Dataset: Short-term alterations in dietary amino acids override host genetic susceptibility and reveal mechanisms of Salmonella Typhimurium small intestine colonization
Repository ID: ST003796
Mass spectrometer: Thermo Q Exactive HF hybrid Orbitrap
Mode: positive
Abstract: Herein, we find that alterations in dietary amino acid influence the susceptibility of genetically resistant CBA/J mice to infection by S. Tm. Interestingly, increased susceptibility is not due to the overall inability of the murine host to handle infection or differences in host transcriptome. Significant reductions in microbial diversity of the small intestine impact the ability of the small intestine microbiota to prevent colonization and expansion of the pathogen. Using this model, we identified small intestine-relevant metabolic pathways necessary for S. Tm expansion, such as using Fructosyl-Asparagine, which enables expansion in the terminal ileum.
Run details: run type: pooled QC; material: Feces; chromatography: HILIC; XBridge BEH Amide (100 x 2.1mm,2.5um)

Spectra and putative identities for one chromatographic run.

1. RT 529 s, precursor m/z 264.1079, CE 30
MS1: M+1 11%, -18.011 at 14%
m/z: 74.0601 intensity: 0.11 id: C3H8NO+
m/z: 97.0286 intensity: 0.29 id: C5H5O2+
m/z: 98.0603 intensity: 0.24 id: C5H8NO+
m/z: 102.0551 intensity: 0.21 id: C4H8NO2+
m/z: 120.0656 intensity: 0.20 id: C4H10NO3+
m/z: 144.0657 intensity: 0.49 id: C6H10NO3+
m/z: 156.0656 intensity: 0.11 id: C7H10NO3+
m/z: 186.0764 intensity: 0.40 id: C8H12NO4+ (C2H6O3 lost)
m/z: 198.0763 intensity: 0.15 id: C9H12NO4+ (CH6O3 lost)
m/z: 200.0920 intensity: 0.12 id: C9H14NO4+ (CH2O2 + H2O lost)
m/z: 216.0868 intensity: 0.13 id: C9H14NO5+ (CH4O2 lost)
m/z: 228.0862 intensity: 0.14 id: C10H14NO5+ (2 H2O lost)
m/z: 246.0974 intensity: 1.00 id: C10H16NO6+ (H2O lost)
m/z: 264.1078 intensity: 0.71 id: C10H18NO7+ (precursor)
ID: Composition C10H18NO7+; not identified further.

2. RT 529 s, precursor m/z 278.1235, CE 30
m/z: 84.0449 intensity: 0.35 id: C4H6NO+
m/z: 85.0481 intensity: 0.20
m/z: 102.0552 intensity: 0.17 id: C4H8NO2+
m/z: 116.0707 intensity: 0.10 id: C5H10NO2+
m/z: 128.0707 intensity: 0.15 id: C6H10NO2+
m/z: 130.0500 intensity: 0.25 id: C5H8NO3+
m/z: 131.0536 intensity: 0.21
m/z: 148.0606 intensity: 0.42 id: C5H10NO4+
m/z: 149.0642 intensity: 0.37
m/z: 214.1078 intensity: 0.10 id: C10H16NO4+ (CH2O2 + H2O lost)
m/z: 232.1185 intensity: 0.13 id: C10H18NO5+ (CH2O2 lost)
m/z: 242.1027 intensity: 0.30 id: C11H16NO5+ (2 H2O lost)
m/z: 260.1132 intensity: 1.00 id: C11H18NO6+ (H2O lost)
m/z: 261.0797 intensity: 0.11
ID: Ion C11H20NO7+, likely [M+H]+ of C11H19NO7; structure open. Likely class: Carboxylic acids and derivatives.

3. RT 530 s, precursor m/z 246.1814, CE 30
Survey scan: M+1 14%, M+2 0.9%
m/z: 58.0654 intensity: 0.09 id: C3H8N+
m/z: 60.0810 intensity: 0.03 id: C3H10N+
m/z: 84.0812 intensity: 0.05 id: C5H10N+
m/z: 100.0759 intensity: 0.44 id: C5H10NO+
m/z: 117.1022 intensity: 0.11 id: C5H13N2O+
m/z: 118.0862 intensity: 0.05 id: C5H12NO2+
m/z: 246.1812 intensity: 1.00 id: C11H24N3O3+ (precursor)
ID: Ion C11H24N3O3+, likely [M]+ of C11H24N3O3; structure open. Likely class: Carboxylic acids and derivatives.
Candidates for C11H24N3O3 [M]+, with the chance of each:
  0.22 C[N+](C)(C)CC(=O)NCCCCC(N)C(=O)O
  0.12 C[N+](C)(C)CC(=O)NC(CCCCN)C(=O)O (in silico)
  0.66 other

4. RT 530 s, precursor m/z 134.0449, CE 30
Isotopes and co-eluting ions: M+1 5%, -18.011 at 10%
m/z: 70.0287 intensity: 0.05 id: C3H4NO+ (CH2O2 + H2O lost)
m/z: 70.0651 intensity: 0.06
m/z: 73.0285 intensity: 0.13
m/z: 74.0237 intensity: 1.00 id: C2H4NO2+ (C2H4O2 lost)
m/z: 88.0397 intensity: 0.62 id: C3H6NO2+ (CH2O2 lost)
m/z: 88.0760 intensity: 0.10
m/z: 116.0342 intensity: 0.07 id: C4H6NO3+ (H2O lost)
m/z: 134.0448 intensity: 0.05 id: C4H8NO4+ (precursor)
ID: [M+H]+, C4H7NO4, C(C(=O)O)C(N)C(=O)O, Aspartic acid [level 2]

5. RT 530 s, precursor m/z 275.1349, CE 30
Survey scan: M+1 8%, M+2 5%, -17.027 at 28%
m/z: 72.0808 intensity: 0.09 id: C4H10N+
m/z: 83.0609 intensity: 0.29 id: C4H7N2+
m/z: 84.0449 intensity: 0.72 id: C4H6NO+
m/z: 101.0712 intensity: 0.07 id: C4H9N2O+
m/z: 129.0659 intensity: 0.21 id: C5H9N2O2+
m/z: 130.0500 intensity: 0.31 id: C5H8NO3+
m/z: 147.0766 intensity: 0.11 id: C5H11N2O3+
m/z: 175.1192 intensity: 0.10 id: C6H15N4O2+
m/z: 176.1228 intensity: 0.11
m/z: 223.0717 intensity: 0.14
m/z: 240.0980 intensity: 0.28 id: C10H14N3O4+ (H2O + NH3 lost)
m/z: 241.0820 intensity: 0.39
m/z: 257.1245 intensity: 1.00 id: C10H17N4O4+ (H2O lost)
m/z: 258.1086 intensity: 0.51 id: C10H16N3O5+ (NH3 lost)
ID: Ion C10H19N4O5+, likely [M+H]+ of C10H18N4O5; structure open.
Candidates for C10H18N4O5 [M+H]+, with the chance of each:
  0.42 H-Gln-Gln-OH, NC(=O)CCC(N)C(=O)NC(CCC(N)=O)C(=O)O
  0.58 other

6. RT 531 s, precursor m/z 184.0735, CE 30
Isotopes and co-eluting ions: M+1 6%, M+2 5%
m/z: 60.0810 intensity: 0.11 id: C3H10N+
m/z: 86.0969 intensity: 0.44 id: C5H12N+ (H3PO4 lost)
m/z: 124.9998 intensity: 0.29 id: C2H6O4P+ (C3H9N lost)
m/z: 138.0551 intensity: 0.02
m/z: 184.0735 intensity: 1.00 id: C5H15NO4P+ (precursor)
ID: Composition C5H15NO4P+; not identified further.

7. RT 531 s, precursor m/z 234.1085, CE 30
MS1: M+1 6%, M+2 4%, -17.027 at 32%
m/z: 56.0498 intensity: 0.12 id: C3H6N+
m/z: 70.0652 intensity: 0.22 id: C4H8N+
m/z: 73.0284 intensity: 0.16 id: C3H5O2+
m/z: 74.0600 intensity: 0.72 id: C3H8NO+
m/z: 83.0609 intensity: 0.33 id: C4H7N2+
m/z: 84.0449 intensity: 0.54 id: C4H6NO+
m/z: 101.0710 intensity: 0.13 id: C4H9N2O+
m/z: 102.0551 intensity: 0.11 id: C4H8NO2+
m/z: 106.0499 intensity: 0.67 id: C3H8NO3+
m/z: 133.0608 intensity: 0.73 id: C4H9N2O3+
m/z: 188.0919 intensity: 0.20
m/z: 199.0715 intensity: 0.21 id: C8H11N2O4+ (H2O + NH3 lost)
m/z: 216.0998 intensity: 0.97
m/z: 217.0821 intensity: 1.00 id: C8H13N2O5+ (NH3 lost)
ID: Ion C8H16N3O5+, likely [M+H]+ of C8H15N3O5; structure open. Likely class: Carboxylic acids and derivatives.

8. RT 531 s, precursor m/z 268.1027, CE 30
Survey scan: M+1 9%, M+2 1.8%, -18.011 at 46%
m/z: 60.0446 intensity: 0.08 id: C2H6NO+
m/z: 84.0449 intensity: 0.08 id: C4H6NO+
m/z: 88.0398 intensity: 0.10 id: C3H6NO2+
m/z: 97.0287 intensity: 0.22 id: C5H5O2+
m/z: 106.0500 intensity: 0.16 id: C3H8NO3+
m/z: 118.0498 intensity: 0.12 id: C4H8NO3+
m/z: 130.0500 intensity: 0.35 id: C5H8NO3+
m/z: 143.0578 intensity: 0.07
m/z: 172.0605 intensity: 0.20 id: C7H10NO4+ (C2H8O4 lost)
m/z: 184.0607 intensity: 0.14 id: C8H10NO4+ (CH8O4 lost)
m/z: 202.0713 intensity: 0.10 id: C8H12NO5+ (CH6O3 lost)
m/z: 204.0867 intensity: 0.07 id: C8H14NO5+ (CH2O2 + H2O lost)
m/z: 232.0817 intensity: 0.68 id: C9H14NO6+ (2 H2O lost)
m/z: 250.0922 intensity: 1.00 id: C9H16NO7+ (H2O lost)
ID: Ion C9H18NO8+, likely [M+H]+ of C9H17NO8; structure open.
Candidates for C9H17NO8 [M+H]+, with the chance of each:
  0.10 N-(1-Deoxy-1-fructosyl)serine, O=C(O)C(CO)NCC1(O)OC(CO)C(O)C1O
  0.90 other
